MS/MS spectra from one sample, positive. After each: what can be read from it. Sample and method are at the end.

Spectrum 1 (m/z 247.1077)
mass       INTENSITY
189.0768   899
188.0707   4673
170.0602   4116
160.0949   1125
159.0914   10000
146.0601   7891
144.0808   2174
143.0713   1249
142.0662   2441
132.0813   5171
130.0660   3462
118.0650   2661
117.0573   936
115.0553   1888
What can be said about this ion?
[M+H]+, C13H14N2O3, CC(=O)NC(Cc1c[nH]c2ccccc12)C(=O)O, N-Acetyltryptophan [level 2]. RT 3.1 min.
Peak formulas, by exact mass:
- 118.0650 C8H8N+
- 130.0660 C9H8N+ indolylmethyl (quinolinium)
- 132.0813 C9H10N+
- 142.0662 C10H8N+
- 143.0713 C7H11O3+
- 144.0808 C10H10N+
- 146.0601 C9H8NO+
- 159.0914 C10H11N2+ tryptophan immonium
- 170.0602 C11H8NO+ (loss of C2H7NO2)
- 188.0707 C11H10NO2+ (loss of C2H5NO)

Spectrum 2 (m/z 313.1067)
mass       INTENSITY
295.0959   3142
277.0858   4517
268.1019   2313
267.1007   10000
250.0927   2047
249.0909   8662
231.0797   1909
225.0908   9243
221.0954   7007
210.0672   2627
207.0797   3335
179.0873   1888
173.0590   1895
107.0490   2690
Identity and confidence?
Likely formula C18H16O5 ([M+H]+, ion C18H17O5+). Estimated probability 0.90. RT 3.7 min.
Peak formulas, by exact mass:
- 107.0490 C7H7O+
- 173.0590 C11H9O2+
- 207.0797 C15H11O+
- 210.0672 C14H10O2+•
- 221.0954 C16H13O+ (loss of C2H4O4)
- 225.0908 C15H13O2+ (loss of C3H4O3)
- 231.0797 C17H11O+ (loss of CH6O4)
- 249.0909 C17H13O2+ (loss of CH2O2 + H2O)
- 267.1007 C17H15O3+ (loss of CH2O2)
- 277.0858 C18H13O3+ (loss of 2 H2O)
- 295.0959 C18H15O4+ (loss of H2O)

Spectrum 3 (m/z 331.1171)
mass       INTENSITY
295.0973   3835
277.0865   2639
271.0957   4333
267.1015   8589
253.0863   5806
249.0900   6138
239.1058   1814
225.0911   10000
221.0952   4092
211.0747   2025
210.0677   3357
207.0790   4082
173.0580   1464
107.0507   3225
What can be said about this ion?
Likely formula C18H18O6 ([M+H]+, ion C18H19O6+). Estimated probability 0.98. RT 3.7 min.
Peak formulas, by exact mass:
- 210.0677 C14H10O2+•
- 211.0747 C14H11O2+
- 221.0952 C16H13O+
- 225.0911 C15H13O2+
- 239.1058 C16H15O2+ (loss of C2H4O4)
- 249.0900 C17H13O2+ (loss of CH6O4)
- 253.0863 C16H13O3+ (loss of C2H6O3)
- 267.1015 C17H15O3+ (loss of CH2O2 + H2O)
- 271.0957 C16H15O4+ (loss of C2H4O2)
- 277.0865 C18H13O3+ (loss of 3 H2O)
- 295.0973 C18H15O4+ (loss of 2 H2O)

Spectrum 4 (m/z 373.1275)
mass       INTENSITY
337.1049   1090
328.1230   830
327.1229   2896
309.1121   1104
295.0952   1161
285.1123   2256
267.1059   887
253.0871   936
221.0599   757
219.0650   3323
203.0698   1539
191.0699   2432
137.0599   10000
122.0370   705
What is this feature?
Likely formula C20H20O7 ([M+H]+, ion C20H21O7+). Estimated probability 0.95. RT 3.8 min.
Peak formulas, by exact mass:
- 137.0599 C8H9O2+
- 191.0699 C11H11O3+
- 203.0698 C12H11O3+
- 219.0650 C12H11O4+
- 221.0599 C15H9O2+
- 253.0871 C16H13O3+
- 285.1123 C17H17O4+ (loss of C3H4O3)
- 295.0952 C18H15O4+ (loss of C2H6O3)
- 309.1121 C19H17O4+ (loss of CH2O2 + H2O)
- 327.1229 C19H19O5+ (loss of CH2O2)

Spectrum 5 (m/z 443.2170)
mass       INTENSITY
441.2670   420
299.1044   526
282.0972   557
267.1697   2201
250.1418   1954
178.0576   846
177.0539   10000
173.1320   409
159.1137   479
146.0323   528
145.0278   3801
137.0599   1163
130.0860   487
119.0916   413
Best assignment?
Ion formula C24H31N2O6+; adduct and structure open. Class: Cinnamic acids and derivatives. Estimated probability 0.95. RT 3.9 min.
Peak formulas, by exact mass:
- 130.0860 C6H12NO2+
- 137.0599 C8H9O2+
- 145.0278 C9H5O2+
- 159.1137 C7H15N2O2+
- 173.1320 C13H17+
- 177.0539 C10H9O3+
- 267.1697 C14H23N2O3+
- 282.0972 C13H16NO6+

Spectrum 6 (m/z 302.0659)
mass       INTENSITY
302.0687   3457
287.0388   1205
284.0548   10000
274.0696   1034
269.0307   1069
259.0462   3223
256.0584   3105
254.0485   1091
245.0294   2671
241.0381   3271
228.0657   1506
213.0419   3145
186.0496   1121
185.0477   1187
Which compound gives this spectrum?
Ion formula C15H12NO6+; adduct and structure open. Estimated probability 0.94. RT 4.0 min.
Peak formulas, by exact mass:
- 185.0477 C11H7NO2+•
- 213.0419 C12H7NO3+•
- 228.0657 C13H10NO3+ (loss of C2H2O3)
- 241.0381 C13H7NO4+•
- 284.0548 C15H10NO5+ (loss of H2O)
- 302.0687 precursor

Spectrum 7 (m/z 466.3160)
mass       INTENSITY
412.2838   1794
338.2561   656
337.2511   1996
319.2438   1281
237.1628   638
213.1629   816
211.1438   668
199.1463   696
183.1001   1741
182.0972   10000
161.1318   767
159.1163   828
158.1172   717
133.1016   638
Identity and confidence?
Ion formula C26H44NO6+; adduct and structure open. Class: Steroids and steroid derivatives. Estimated probability 0.97. RT 4.4 min.
Peak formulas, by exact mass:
- 133.1016 C10H13+
- 158.1172 C8H16NO2+
- 159.1163 C12H15+
- 161.1318 C12H17+
- 182.0972 C13H12N+
- 213.1629 C16H21+
- 237.1628 C18H21+
- 319.2438 C24H31+
- 337.2511 C24H33O+
- 412.2838 C26H38NO3+ (loss of 3 H2O)

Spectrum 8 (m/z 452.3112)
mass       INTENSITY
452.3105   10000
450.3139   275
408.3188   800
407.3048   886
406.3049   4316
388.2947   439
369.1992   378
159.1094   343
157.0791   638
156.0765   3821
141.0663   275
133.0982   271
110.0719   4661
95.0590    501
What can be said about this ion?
Likely formula C24H41N3O5 ([M+H]+, ion C24H42N3O5+). Class: Carboxylic acids and derivatives. Estimated probability 0.91. RT 4.5 min.
Candidates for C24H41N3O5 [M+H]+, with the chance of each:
- O=C(O)CCCCCCCCCCCCCCCCC(=O)NC(Cc1cnc[nH]1)C(=O)O (in silico) 0.12
- O=C(CCCCCCCC1OC1CCCCCCCCO)NC(Cc1cnc[nH]1)C(=O)O (in silico) 0.04
- not listed 0.84
Peak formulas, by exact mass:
- 110.0719 C5H8N3+
- 133.0982 C5H13N2O2+
- 141.0663 C6H9N2O2+
- 156.0765 C6H10N3O2+
- 388.2947 C23H38N3O2+ (loss of CH2O2 + H2O)
- 406.3049 C23H40N3O3+ (loss of CH2O2)
- 452.3105 precursor

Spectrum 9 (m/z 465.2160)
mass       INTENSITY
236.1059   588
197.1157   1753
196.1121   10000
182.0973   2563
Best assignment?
Ion formula C30H29N2O3+; adduct and structure open. Estimated probability 0.95. RT 4.5 min.
Peak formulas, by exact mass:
- 182.0973 C13H12N+
- 196.1121 C14H14N+

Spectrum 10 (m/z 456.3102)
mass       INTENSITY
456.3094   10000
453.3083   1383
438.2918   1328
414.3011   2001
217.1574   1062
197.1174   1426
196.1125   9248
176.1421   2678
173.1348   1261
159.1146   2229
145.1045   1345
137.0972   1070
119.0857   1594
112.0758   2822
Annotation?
Ion formula C28H42NO4+; adduct and structure open. Estimated probability 0.93. RT 4.5 min.
Peak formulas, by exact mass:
- 112.0758 C6H10NO+
- 119.0857 C9H11+
- 196.1125 C14H14N+
- 414.3011 C26H40NO3+ (loss of C2H2O)
- 456.3094 precursor

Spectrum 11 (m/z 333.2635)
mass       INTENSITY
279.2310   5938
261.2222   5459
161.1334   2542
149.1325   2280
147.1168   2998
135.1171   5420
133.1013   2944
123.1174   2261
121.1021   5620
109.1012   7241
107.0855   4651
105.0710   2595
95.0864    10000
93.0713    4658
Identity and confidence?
Level 3: related to the [M+H]+ ion of 8-hydroxy-8-(3-octyloxiran-2-yl)octanoic acid, CCCCCCCCC1OC1C(O)CCCCCCC(=O)O, with +H2O (+18.0106 Da). (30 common, 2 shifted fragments) Ion formula C18H37O5+. The link is tentative. RT 4.7 min.
Peak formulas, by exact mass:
- 95.0864 C7H11+
- 107.0855 C8H11+
- 109.1012 C8H13+
- 121.1021 C9H13+
- 123.1174 C9H15+
- 135.1171 C10H15+
- 147.1168 C11H15+
- 149.1325 C11H17+
- 161.1334 C12H17+
- 261.2222 C18H29O+ (loss of H8O4)
- 279.2310 C18H31O2+ (loss of 3 H2O)

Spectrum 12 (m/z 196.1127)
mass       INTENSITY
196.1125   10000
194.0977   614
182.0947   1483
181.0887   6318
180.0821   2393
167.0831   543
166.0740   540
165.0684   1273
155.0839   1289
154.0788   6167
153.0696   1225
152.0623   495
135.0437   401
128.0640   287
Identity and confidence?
Unassigned. RT 4.8 min.

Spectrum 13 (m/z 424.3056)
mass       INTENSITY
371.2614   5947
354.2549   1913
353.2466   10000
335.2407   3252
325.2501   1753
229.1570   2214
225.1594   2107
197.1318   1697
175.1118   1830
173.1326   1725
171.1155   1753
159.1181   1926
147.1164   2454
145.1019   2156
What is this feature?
Likely formula C24H38O5 ([M+NH4]+, ion C24H42NO5+). Class: Steroids and steroid derivatives. Estimated probability 0.93. RT 4.9 min.
Candidates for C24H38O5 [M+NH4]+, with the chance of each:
- 3-alpha-7-beta-12-keto, CC(CCC(=O)O)C1CCC2C3C(O)CC4CC(O)CCC4(C)C3CC(=O)C12C 0.28
- 7-Ketodeoxycholic acid, CC(CCC(=O)O)C1CCC2C3C(=O)CC4CC(O)CCC4(C)C3CC(O)C12C 0.14
- 3-Dehydrocholic acid, CC(CCC(=O)O)C1CCC2C3C(O)CC4CC(=O)CCC4(C)C3CC(O)C12C 0.04
- not listed 0.54
Peak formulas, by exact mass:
- 145.1019 C11H13+
- 147.1164 C11H15+
- 173.1326 C13H17+
- 175.1118 C12H15O+
- 197.1318 C15H17+
- 353.2466 C24H33O2+ (loss of H9NO3)
- 354.2549 C24H34O2+•

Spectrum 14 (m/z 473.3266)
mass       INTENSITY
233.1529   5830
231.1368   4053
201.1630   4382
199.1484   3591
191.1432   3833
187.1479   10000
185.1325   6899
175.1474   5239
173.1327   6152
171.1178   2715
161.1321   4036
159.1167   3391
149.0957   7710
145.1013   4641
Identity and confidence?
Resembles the [M+H]+ spectrum of a known compound (C=C(C)C1CCC2(C(=O)O)CCC3(C)C(CCC4C5(C)CCC(=O)C(C)(C)C5C(O)CC43C)C12, m/z 471.3469); the precursor differs by +O -CH2. 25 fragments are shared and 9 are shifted. Ion C29H45O5+, neutral C29H44O5. The scaffold is a hypothesis. RT 5.3 min.
Peak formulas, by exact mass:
- 145.1013 C11H13+
- 149.0957 C10H13O+
- 159.1167 C12H15+
- 161.1321 C12H17+
- 171.1178 C13H15+
- 173.1327 C13H17+
- 175.1474 C13H19+
- 185.1325 C14H17+
- 187.1479 C14H19+
- 191.1432 C13H19O+
- 199.1484 C15H19+
- 201.1630 C15H21+
- 233.1529 C15H21O2+

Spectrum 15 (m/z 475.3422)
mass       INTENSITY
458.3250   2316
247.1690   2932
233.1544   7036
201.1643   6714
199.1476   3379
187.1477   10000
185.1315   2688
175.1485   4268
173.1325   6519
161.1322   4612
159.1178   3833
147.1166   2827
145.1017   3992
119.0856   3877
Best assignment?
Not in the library, but it fragments like ilexgeninA (CC1CCC2(C(=O)O)CCC3(C)C(=CCC4C5(C)CCC(O)C(C)(C(=O)O)C5CCC43C)C2C1(C)O) offset by -27.9949 = -CO. (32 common, 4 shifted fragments) So [M+H]+ of C29H46O5. The link is tentative. RT 5.3 min.
Peak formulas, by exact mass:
- 119.0856 C9H11+
- 145.1017 C11H13+
- 147.1166 C11H15+
- 159.1178 C12H15+
- 161.1322 C12H17+
- 173.1325 C13H17+
- 175.1485 C13H19+
- 187.1477 C14H19+
- 199.1476 C15H19+
- 201.1643 C15H21+
- 247.1690 C16H23O2+

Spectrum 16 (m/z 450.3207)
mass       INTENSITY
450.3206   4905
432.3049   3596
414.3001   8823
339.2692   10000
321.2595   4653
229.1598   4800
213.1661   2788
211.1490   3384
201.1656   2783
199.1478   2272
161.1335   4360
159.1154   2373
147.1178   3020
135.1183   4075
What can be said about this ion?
Level 2: glycodeoxycholic acid | C26H43NO5 | [M+H]+ | CC(CCC(=O)NCC(=O)O)C1CCC2C3CCC4CC(O)CCC4(C)C3CC(O)C12C. Class: Steroids and steroid derivatives. RT 5.4 min.
Peak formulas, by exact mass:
- 147.1178 C11H15+
- 161.1335 C12H17+
- 199.1478 C15H19+
- 211.1490 C16H19+
- 229.1598 C16H21O+
- 339.2692 C24H35O+
- 414.3001 C26H40NO3+ (loss of 2 H2O)
- 450.3206 precursor

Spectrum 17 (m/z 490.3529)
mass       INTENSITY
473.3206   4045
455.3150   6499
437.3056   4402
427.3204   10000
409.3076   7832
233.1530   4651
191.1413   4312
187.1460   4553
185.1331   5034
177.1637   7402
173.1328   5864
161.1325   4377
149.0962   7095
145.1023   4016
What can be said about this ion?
Likely formula C29H44O5 ([M+NH4]+, ion C29H48NO5+). Estimated probability 0.96. RT 5.6 min.
Peak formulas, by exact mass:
- 149.0962 C10H13O+
- 161.1325 C12H17+
- 173.1328 C13H17+
- 177.1637 C13H21+
- 185.1331 C14H17+
- 233.1530 C15H21O2+
- 427.3204 C28H43O3+ (loss of CH5NO2)
- 437.3056 C29H41O3+ (loss of 2 H2O + NH3)
- 455.3150 C29H43O4+ (loss of H2O + NH3)

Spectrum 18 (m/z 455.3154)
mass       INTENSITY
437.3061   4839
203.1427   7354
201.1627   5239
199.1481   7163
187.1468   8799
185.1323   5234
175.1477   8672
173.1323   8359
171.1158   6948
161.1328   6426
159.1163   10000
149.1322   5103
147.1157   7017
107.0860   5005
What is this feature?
Ion formula C29H43O4+; adduct and structure open. Estimated probability 0.99. RT 5.7 min.
Peak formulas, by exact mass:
- 107.0860 C8H11+
- 149.1322 C11H17+
- 159.1163 C12H15+
- 161.1328 C12H17+
- 173.1323 C13H17+
- 175.1477 C13H19+
- 185.1323 C14H17+
- 199.1481 C15H19+
- 203.1427 C14H19O+
- 437.3061 C29H41O3+ (loss of H2O)

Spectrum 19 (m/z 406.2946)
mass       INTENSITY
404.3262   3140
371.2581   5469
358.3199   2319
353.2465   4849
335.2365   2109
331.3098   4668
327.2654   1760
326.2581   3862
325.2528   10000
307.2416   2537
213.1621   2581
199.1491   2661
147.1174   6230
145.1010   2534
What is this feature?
Likely formula C24H36O4 ([M+NH4]+, ion C24H40NO4+). Estimated probability 0.96. RT 5.7 min.
Candidates, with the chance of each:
- 3,12-Diketocholanic acid, CC(CCC(=O)O)C1CCC2C3CCC4CC(=O)CCC4(C)C3CC(=O)C12C as [M+NH4]+ 0.47
- CC(CCC(N)=O)C1CCC2C3C(O)CC4CC(O)CCC4(C)C3CC(=O)C12C as [M+H]+ 0.10
- 3alpha-Hydroxy-12-oxo-5beta-chol-6-en-24-oic Acid, CC(CCC(=O)O)C1CCC2C3C=CC4CC(O)CCC4(C)C3CC(=O)C12C as [M+NH4]+ 0.06
- not listed 0.37
Peak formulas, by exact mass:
- 145.1010 C11H13+
- 147.1174 C11H15+
- 199.1491 C15H19+
- 307.2416 C23H31+ (loss of CH9NO4)
- 325.2528 C23H33O+ (loss of CH7NO3)
- 335.2365 C24H31O+ (loss of H9NO3)
- 353.2465 C24H33O2+ (loss of 2 H2O + NH3)
- 371.2581 C24H35O3+ (loss of H2O + NH3)

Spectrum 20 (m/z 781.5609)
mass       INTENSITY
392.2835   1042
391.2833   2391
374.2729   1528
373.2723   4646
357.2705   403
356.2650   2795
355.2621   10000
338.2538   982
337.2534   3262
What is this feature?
Ion formula C48H77O8+; adduct and structure open. Class: Steroids and steroid derivatives. Estimated probability 1.00. RT 5.8 min.
Peak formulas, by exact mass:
- 337.2534 C24H33O+
- 355.2621 C24H35O2+
- 373.2723 C24H37O3+
- 391.2833 C24H39O4+

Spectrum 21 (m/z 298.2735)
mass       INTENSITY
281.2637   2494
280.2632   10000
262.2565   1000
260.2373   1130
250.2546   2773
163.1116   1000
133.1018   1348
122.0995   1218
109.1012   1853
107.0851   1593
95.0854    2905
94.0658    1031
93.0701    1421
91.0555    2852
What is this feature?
Ion formula C18H36NO2+; adduct and structure open. Estimated probability 0.99. RT 5.8 min.
Peak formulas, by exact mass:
- 93.0701 C7H9+
- 94.0658 C6H8N+
- 95.0854 C7H11+
- 107.0851 C8H11+
- 109.1012 C8H13+
- 133.1018 C10H13+
- 163.1116 C11H15O+
- 280.2632 C18H34NO+ (loss of H2O)

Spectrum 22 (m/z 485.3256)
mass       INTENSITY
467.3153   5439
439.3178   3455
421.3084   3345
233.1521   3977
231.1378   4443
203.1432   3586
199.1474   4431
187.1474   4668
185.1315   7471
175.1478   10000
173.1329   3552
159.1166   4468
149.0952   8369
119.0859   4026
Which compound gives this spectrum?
Likely formula C30H44O5 ([M+H]+, ion C30H45O5+). Estimated probability 0.93. RT 5.9 min.
Peak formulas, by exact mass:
- 119.0859 C9H11+
- 149.0952 C10H13O+
- 159.1166 C12H15+
- 173.1329 C13H17+
- 175.1478 C13H19+
- 187.1474 C14H19+
- 199.1474 C15H19+
- 203.1432 C14H19O+
- 231.1378 C15H19O2+
- 421.3084 C29H41O2+ (loss of CH2O2 + H2O)
- 467.3153 C30H43O4+ (loss of H2O)

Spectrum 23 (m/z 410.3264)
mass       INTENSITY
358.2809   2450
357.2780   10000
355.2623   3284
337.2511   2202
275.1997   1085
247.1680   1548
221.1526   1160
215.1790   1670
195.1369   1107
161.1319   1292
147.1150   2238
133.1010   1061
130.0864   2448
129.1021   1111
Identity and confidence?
Ion formula C24H44NO4+; adduct and structure open. Class: Steroids and steroid derivatives. Estimated probability 1.00. RT 6.0 min.
Peak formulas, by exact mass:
- 133.1010 C10H13+
- 161.1319 C12H17+
- 215.1790 C16H23+
- 221.1526 C14H21O2+
- 357.2780 C24H37O2+ (loss of 2 H2O + NH3)

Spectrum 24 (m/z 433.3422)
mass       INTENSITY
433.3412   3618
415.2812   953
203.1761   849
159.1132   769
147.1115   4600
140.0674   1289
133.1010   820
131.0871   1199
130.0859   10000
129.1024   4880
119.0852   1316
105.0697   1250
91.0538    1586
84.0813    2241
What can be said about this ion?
Lipid FA 20:4 amide of lysine (C26H44N2O3, [M+H]+); chains and positions are not fixed. Estimated probability 0.91. RT 6.0 min.
Peak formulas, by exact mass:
- 84.0813 C5H10N+
- 91.0538 C7H7+
- 105.0697 C8H9+
- 119.0852 C9H11+
- 129.1024 C6H13N2O+
- 130.0859 C6H12NO2+
- 133.1010 C10H13+
- 159.1132 C7H15N2O2+
- 203.1761 C10H23N2O2+
- 433.3412 precursor

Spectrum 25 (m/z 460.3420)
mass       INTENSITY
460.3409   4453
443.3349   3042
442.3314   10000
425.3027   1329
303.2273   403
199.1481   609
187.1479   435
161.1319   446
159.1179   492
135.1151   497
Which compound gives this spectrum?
Unknown. RT 6.2 min.

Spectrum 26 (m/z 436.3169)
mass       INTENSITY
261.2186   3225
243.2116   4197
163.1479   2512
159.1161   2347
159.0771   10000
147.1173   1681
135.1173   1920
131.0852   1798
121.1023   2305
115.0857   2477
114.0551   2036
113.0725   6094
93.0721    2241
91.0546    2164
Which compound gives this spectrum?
Likely formula C24H41N3O4 ([M+H]+, ion C24H42N3O4+). Class: Carboxylic acids and derivatives. Estimated probability 0.89. RT 6.3 min.
Peak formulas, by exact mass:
- 91.0546 C7H7+
- 114.0551 C5H8NO2+
- 115.0857 C5H11N2O+
- 131.0852 C10H11+
- 135.1173 C10H15+
- 147.1173 C11H15+
- 159.0771 C6H11N2O3+
- 159.1161 C12H15+
- 163.1479 C12H19+
- 243.2116 C18H27+
- 261.2186 C13H29N2O3+

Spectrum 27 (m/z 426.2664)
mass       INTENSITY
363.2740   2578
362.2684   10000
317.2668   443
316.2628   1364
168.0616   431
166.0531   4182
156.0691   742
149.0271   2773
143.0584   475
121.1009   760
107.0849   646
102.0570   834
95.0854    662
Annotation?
Likely formula C23H39NO4S ([M+H]+, ion C23H40NO4S+). Class: Carboxylic acids and derivatives. Estimated probability 0.96. RT 6.4 min.
Peak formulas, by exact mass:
- 95.0854 C7H11+
- 107.0849 C8H11+
- 121.1009 C9H13+
- 149.0271 C5H9O3S+
- 166.0531 C5H12NO3S+
- 316.2628 C21H34NO+
- 362.2684 C22H36NO3+ (loss of CH4OS)

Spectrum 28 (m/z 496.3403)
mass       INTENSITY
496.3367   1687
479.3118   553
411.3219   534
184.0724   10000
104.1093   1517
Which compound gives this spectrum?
Ion formula C24H51NO7P+; adduct and structure open. Class: Glycerophospholipids. Estimated probability 0.99. RT 6.6 min.
Peak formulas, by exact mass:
- 184.0724 C9H12O4+•
- 411.3219 C21H48O5P+ (loss of C3H3NO2)
- 479.3118 C24H48O7P+ (loss of NH3)
- 496.3367 precursor

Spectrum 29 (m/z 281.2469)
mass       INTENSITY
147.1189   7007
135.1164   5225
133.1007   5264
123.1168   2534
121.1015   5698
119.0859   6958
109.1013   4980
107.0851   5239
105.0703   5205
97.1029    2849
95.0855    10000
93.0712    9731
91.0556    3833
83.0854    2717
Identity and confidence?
Ion formula C18H33O2+; adduct and structure open. Class: Fatty Acyls. Estimated probability 1.00. RT 6.6 min.
Peak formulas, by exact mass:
- 83.0854 C6H11+
- 95.0855 C7H11+
- 105.0703 C8H9+
- 107.0851 C8H11+
- 109.1013 C8H13+
- 119.0859 C9H11+
- 121.1015 C9H13+
- 123.1168 C9H15+
- 133.1007 C10H13+
- 135.1164 C10H15+

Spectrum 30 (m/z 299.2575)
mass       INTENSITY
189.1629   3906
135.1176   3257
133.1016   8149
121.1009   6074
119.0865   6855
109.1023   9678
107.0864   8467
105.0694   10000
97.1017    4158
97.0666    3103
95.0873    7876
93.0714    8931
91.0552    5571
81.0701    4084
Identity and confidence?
Ion formula C18H35O3+; adduct and structure open. Estimated probability 1.00. RT 6.6 min.
Peak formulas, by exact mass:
- 81.0701 C6H9+
- 91.0552 C7H7+
- 97.1017 C7H13+
- 105.0694 C8H9+
- 107.0864 C8H11+
- 119.0865 C9H11+
- 121.1009 C9H13+
- 133.1016 C10H13+
- 135.1176 C10H15+

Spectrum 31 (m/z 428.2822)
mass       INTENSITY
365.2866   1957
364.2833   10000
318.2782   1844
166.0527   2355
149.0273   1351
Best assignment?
Likely formula C23H41NO4S ([M+H]+, ion C23H42NO4S+). Estimated probability 0.98. RT 6.7 min.
Peak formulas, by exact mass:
- 149.0273 C5H9O3S+
- 166.0527 C5H12NO3S+
- 318.2782 C21H36NO+
- 364.2833 C22H38NO3+ (loss of CH4OS)

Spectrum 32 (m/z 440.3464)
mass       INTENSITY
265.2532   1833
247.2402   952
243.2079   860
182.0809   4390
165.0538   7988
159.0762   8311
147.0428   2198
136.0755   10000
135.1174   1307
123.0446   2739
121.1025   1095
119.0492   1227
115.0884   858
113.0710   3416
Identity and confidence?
Likely formula C24H45N3O4 ([M+H]+, ion C24H46N3O4+). Class: Carboxylic acids and derivatives. Estimated probability 0.93. RT 7.0 min.
Peak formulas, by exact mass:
- 113.0710 C5H9N2O+
- 119.0492 C8H7O+
- 123.0446 C7H7O2+
- 135.1174 C10H15+
- 136.0755 C8H10NO+
- 147.0428 C7H5N3O+•
- 159.0762 C6H11N2O3+
- 182.0809 C9H12NO3+
- 243.2079 C13H27N2O2+
- 265.2532 C18H33O+

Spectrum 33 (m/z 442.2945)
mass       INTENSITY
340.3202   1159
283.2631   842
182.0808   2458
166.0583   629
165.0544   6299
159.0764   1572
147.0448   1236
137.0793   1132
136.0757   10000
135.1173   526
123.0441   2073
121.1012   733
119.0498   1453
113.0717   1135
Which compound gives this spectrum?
C27H39NO4, seen as [M+H]+: FA 18:3 amide of tyrosine. RT 7.0 min.
Peak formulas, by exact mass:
- 119.0498 C8H7O+
- 121.1012 C9H13+
- 123.0441 C7H7O2+
- 135.1173 C10H15+
- 136.0757 C8H10NO+
- 147.0448 C9H7O2+
- 165.0544 C9H9O3+
- 182.0808 C9H12NO3+

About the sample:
Organism or sample type: Mus musculus
Acquired on: impact
Study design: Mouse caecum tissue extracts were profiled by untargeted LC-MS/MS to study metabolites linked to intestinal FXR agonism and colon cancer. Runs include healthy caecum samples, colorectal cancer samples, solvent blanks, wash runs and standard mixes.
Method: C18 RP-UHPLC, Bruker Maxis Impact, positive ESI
Material: caecum tissue
Extract: methanol-water (1:1)
Health: healthy
Study: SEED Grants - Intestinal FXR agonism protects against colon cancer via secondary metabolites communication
